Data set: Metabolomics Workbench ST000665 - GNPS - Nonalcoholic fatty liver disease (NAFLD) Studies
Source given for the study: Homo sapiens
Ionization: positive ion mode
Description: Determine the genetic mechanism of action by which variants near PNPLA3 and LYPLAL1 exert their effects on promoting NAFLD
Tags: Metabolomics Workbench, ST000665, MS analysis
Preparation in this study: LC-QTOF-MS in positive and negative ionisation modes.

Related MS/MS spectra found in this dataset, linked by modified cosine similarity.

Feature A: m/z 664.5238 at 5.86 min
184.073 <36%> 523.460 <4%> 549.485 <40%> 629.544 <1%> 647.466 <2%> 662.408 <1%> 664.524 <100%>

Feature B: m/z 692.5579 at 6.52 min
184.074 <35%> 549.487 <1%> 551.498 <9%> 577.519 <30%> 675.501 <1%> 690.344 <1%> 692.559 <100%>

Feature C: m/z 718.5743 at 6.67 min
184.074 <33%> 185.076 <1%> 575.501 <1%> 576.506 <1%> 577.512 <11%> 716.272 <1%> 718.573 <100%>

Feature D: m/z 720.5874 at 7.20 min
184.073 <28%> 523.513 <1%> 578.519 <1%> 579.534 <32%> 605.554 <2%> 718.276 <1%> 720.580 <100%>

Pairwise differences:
B vs A: delta m/z 28.034, +C2H4
D vs B: delta m/z 28.029, +C2H4
D vs C: delta m/z 2.013, +H2

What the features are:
B: Lipid: PC O-30:0 (C38H78NO7P, [M+H]+).
A: Assigned ions: 549.485 C35H65O4+, 184.073 C5H15NO4P+. Level 3: PC O-28:0 | C36H74NO7P | [M+H]+. Sum composition; the individual chains are not resolved.
D: Fragments: 579.534 C37H71O4+, 184.073 C5H15NO4P+. ether phosphatidylcholine; PC O-32:0; C40H82NO7P; [M+H]+. Only the total of carbons and double bonds is known.
C: Level 3: PC O-32:1 | C40H80NO7P | [M+H]+.
